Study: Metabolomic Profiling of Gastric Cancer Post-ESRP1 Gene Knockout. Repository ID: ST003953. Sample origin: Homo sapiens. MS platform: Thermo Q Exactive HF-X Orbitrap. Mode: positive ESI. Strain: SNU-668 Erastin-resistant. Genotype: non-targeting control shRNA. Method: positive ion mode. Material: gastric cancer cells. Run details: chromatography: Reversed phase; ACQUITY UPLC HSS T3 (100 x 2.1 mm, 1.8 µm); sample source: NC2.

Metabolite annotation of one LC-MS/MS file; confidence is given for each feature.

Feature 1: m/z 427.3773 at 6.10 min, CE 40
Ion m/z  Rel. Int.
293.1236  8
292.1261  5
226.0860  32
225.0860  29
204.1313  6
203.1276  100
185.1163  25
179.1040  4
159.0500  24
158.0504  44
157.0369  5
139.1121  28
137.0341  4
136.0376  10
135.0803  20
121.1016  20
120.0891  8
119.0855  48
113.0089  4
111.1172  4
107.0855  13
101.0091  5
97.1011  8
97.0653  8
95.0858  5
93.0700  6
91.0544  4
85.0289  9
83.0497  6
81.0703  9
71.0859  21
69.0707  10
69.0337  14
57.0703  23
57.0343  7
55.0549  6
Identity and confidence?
Likely formula C26H50O4 ([M+H]+, ion C26H51O4+). Likely class: Fatty Acyls.
Peaks: 55.0549 C4H7+; 57.0343 C3H5O+; 57.0703 C4H9+; 69.0337 C4H5O+; 69.0707 C5H9+; 71.0859 C5H11+; 81.0703 C6H9+; 83.0497 C5H7O+; 85.0289 C4H5O2+; 91.0544 C7H7+; 93.0700 C7H9+; 95.0858 C7H11+; 97.0653 C6H9O+; 97.1011 C7H13+; 107.0855 C8H11+; 119.0855 C9H11+; 121.1016 C9H13+; 135.0803 C9H11O+; 139.1121 C9H15O+; 203.1276 C10H19O4+
Structure candidates for C26H50O4 [M+H]+, most likely first: 0.19 Dioctyl sebacate, CCCCCCCCOC(=O)CCCCCCCCC(=O)OCCCCCCCC; 0.05 bis (2ethylhexyl) sebacate, CCCCC(CC)COC(=O)CCCCCCCCC(=O)OCC(CC)CCCC; 0.76 something else

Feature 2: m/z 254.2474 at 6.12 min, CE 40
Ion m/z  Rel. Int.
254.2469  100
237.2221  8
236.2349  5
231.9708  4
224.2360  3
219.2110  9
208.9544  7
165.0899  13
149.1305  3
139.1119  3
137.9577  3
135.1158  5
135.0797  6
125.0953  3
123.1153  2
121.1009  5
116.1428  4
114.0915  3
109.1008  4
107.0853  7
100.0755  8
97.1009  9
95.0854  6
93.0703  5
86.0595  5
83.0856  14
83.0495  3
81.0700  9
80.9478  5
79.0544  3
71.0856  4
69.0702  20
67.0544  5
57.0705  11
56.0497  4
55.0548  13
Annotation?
Ion formula C16H32NO+; adduct and structure open. May be an in-source fragment.
Peaks: 55.0548 C4H7+; 56.0497 C3H6N+; 57.0705 C4H9+; 67.0544 C5H7+; 69.0702 C5H9+; 71.0856 C5H11+; 79.0544 C6H7+; 81.0700 C6H9+; 83.0495 C5H7O+; 83.0856 C6H11+; 86.0595 C4H8NO+; 93.0703 C7H9+; 95.0854 C7H11+; 97.1009 C7H13+; 100.0755 C5H10NO+; 107.0853 C8H11+; 109.1008 C8H13+; 114.0915 C6H12NO+; 116.1428 C7H18N+; 121.1009 C9H13+; 125.0953 C8H13O+; 139.1119 C9H15O+; 219.2110 C16H27+; 237.2221 C16H29O+; 254.2469 C16H32NO+ precursor

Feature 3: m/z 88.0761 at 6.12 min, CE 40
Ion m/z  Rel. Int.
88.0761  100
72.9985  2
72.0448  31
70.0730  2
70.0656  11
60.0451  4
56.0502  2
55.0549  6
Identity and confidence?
Ion formula C4H10NO+; adduct and structure open.
Peaks: 56.0502 C3H6N+; 60.0451 C2H6NO+; 70.0656 C4H8N+; 72.0448 C3H6NO+; 88.0761 C4H10NO+ precursor
Structure candidates for C4H9NO [M+H]+, most likely first: 0.34 Isobutyramide, CC(C)C(N)=O; 0.17 Dimethylacetamide, CC(=O)N(C)C; 0.13 Butyramide, CCCC(N)=O; 0.04 2-amino-2-methylcyclopropan-1-ol, CC1(N)CC1O; 0.04 butanal oxime, CCCC=NO; 0.28 something else
